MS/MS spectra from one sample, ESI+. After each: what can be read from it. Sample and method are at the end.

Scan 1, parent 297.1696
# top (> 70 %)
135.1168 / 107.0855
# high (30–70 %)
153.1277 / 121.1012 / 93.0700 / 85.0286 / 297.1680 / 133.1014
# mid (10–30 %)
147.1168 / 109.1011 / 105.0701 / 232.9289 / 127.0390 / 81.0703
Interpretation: The ion is C16H25O5+. (p = 0.95). It comes off at 2.2 min.
Peaks:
  297.1680 C16H25O5+ precursor
  153.1277 C10H17O+ loss of C6H8O4
  147.1168 C11H15+ loss of C5H10O5
  135.1168 C10H15+ loss of C6H10O5
  133.1014 C10H13+ loss of C6H12O5
  127.0390 C6H7O3+ loss of C10H18O2
  121.1012 C9H13+ loss of C7H12O5
  109.1011 C8H13+ loss of C8H12O5
  107.0855 C8H11+ loss of C8H14O5
  105.0701 C8H9+ loss of C8H16O5
  93.0700 C7H9+
  85.0286 C4H5O2+
  81.0703 C6H9+

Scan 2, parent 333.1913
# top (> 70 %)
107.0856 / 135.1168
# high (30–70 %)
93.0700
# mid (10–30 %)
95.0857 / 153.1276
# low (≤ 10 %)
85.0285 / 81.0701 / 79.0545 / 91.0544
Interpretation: Ion C16H29O7+, likely [M+H]+ of C16H28O7; structure open. Likely class: Prenol lipids. (p = 0.87). It comes off at 2.2 min.
Peaks:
  153.1276 C10H17O+ loss of C6H12O6
  135.1168 C10H15+ loss of C6H14O7
  107.0856 C8H11+
  95.0857 C7H11+
  93.0700 C7H9+
  91.0544 C7H7+
  85.0285 C4H5O2+
  81.0701 C6H9+
  79.0545 C6H7+

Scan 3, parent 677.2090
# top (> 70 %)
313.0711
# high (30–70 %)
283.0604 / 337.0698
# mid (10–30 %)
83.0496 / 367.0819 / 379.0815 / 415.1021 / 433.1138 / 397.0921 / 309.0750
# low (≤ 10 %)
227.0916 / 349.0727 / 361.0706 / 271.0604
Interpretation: Ion C32H37O16+, likely [M+H]+ of C32H36O16; structure open. Likely class: Flavonoids. (p = 0.95). It comes off at 2.8 min.
Peaks:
  433.1138 C21H21O10+
  415.1021 C21H19O9+
  397.0921 C21H17O8+
  379.0815 C21H15O7+
  367.0819 C20H15O7+
  361.0706 C21H13O6+
  337.0698 C19H13O6+
  313.0711 C17H13O6+
  309.0750 C18H13O5+
  283.0604 C16H11O5+
  271.0604 C15H11O5+
  227.0916 C11H15O5+
  83.0496 C5H7O+

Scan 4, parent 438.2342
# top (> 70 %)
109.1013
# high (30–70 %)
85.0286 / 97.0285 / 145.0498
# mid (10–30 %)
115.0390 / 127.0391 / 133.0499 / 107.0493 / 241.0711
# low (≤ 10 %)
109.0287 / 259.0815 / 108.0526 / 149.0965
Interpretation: Ion C19H36NO10+, likely [M+NH4]+ of C19H32O10; structure open. Likely class: Fatty Acyls. (p = 0.97). It comes off at 2.6 min.
Peaks:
  149.0965 C10H13O+
  145.0498 C6H9O4+
  133.0499 C5H9O4+
  127.0391 C6H7O3+
  115.0390 C5H7O3+
  109.1013 C8H13+
  109.0287 C6H5O2+
  107.0493 C7H7O+
  97.0285 C5H5O2+
  85.0286 C4H5O2+
Chance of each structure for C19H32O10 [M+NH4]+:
  C=CC(CCC=CC)OC1OC(COC2OCC(O)C(O)C2O)C(O)C(O)C1O (in silico): 13%
  none of these: 87%

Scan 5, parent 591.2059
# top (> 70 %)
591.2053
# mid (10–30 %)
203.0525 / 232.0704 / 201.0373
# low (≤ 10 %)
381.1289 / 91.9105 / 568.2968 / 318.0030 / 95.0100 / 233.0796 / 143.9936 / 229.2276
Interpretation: Ion C27H36NaO13+, likely [M+Na]+ of C27H36O13; structure open. (p = 0.93). It comes off at 2.4 min.
Peaks:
  591.2053 C27H36NaO13+ precursor
  233.0796 C11H14NaO4+
  232.0704 C11H13NaO4+•
  203.0525 C6H12NaO6+
  201.0373 C6H10NaO6+
  95.0100 C3H4NaO2+
Chance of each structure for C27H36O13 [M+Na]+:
  Guaiacylglycerol beta-sinapyl ether 7-O-glucoside, COc1cc(C(OC2OC(CO)C(O)C(O)C2O)C(CO)Oc2c(OC)cc(C=CCO)cc2OC)ccc1O: 46%
  COc1cc(C=CCO)ccc1OC(CO)C(OC1OC(CO)C(O)C(O)C1O)c1cc(OC)c(O)c(OC)c1: 13%
  Citrusin B, COc1cc(C(O)C(CO)Oc2c(OC)cc(C=CCO)cc2OC)ccc1OC1OC(CO)C(O)C(O)C1O: 6%
  none of these: 35%

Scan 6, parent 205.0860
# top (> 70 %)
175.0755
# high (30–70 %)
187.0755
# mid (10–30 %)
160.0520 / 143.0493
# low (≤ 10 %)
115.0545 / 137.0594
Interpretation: The ion is C12H13O3+. (p = 1.00). It comes off at 1.9 min.
Peaks:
  187.0755 C12H11O2+ loss of H2O
  175.0755 C11H11O2+ loss of CH2O
  160.0520 C10H8O2+•
  143.0493 C10H7O+ loss of C2H6O2
  137.0594 C8H9O2+ loss of C4H4O
  115.0545 C9H7+ loss of C3H6O3

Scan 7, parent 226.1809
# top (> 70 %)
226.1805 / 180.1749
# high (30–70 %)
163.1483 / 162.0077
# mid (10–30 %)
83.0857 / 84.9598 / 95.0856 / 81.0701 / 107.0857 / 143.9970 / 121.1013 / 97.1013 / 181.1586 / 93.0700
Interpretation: The ion is C13H24NO2+. (p = 1.00). It comes off at 3.7 min.
Peaks:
  226.1805 C13H24NO2+ precursor
  181.1586 C12H21O+ loss of CH3NO
  180.1749 C12H22N+ loss of CH2O2
  163.1483 C12H19+ loss of CH5NO2
  121.1013 C9H13+ loss of C4H11NO2
  107.0857 C8H11+ loss of C5H13NO2
  97.1013 C7H13+ loss of C6H11NO2
  95.0856 C7H11+ loss of C6H13NO2
  93.0700 C7H9+ loss of C6H15NO2
  83.0857 C6H11+ loss of C7H13NO2
  81.0701 C6H9+ loss of C7H15NO2
Chance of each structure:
  13-amino-13-oxotridecanoic acid, NC(=O)CCCCCCCCCCCC(=O)O as [M+H-H2O]+ (in silico): 7%
  12-cyanododecanoic acid, N#CCCCCCCCCCCCC(=O)O as [M+H]+: 4%
  none of these: 89%

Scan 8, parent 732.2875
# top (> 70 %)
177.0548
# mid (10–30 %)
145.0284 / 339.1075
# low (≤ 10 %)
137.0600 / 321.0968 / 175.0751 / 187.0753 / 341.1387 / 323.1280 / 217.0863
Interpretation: Ion C36H46NO15+, likely [M+NH4]+ of C36H42O15; structure open. Likely class: Lignan glycosides. (p = 0.99). It comes off at 2.9 min.
Peaks:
  341.1387 C20H21O5+
  339.1075 C16H19O8+
  323.1280 C20H19O4+
  321.0968 C16H17O7+
  217.0863 C13H13O3+
  187.0753 C12H11O2+
  177.0548 C10H9O3+
  175.0751 C11H11O2+
  145.0284 C9H5O2+
  137.0600 C8H9O2+

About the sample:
Source: Cucumis melo
Mass spectrometer: Q Exactive
Study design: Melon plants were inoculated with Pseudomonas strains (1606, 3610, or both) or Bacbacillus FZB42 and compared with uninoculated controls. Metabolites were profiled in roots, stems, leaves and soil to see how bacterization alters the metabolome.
Material: stem 2
Treatment: Pseudomonas 3610
Study: bacterized plants
Accession: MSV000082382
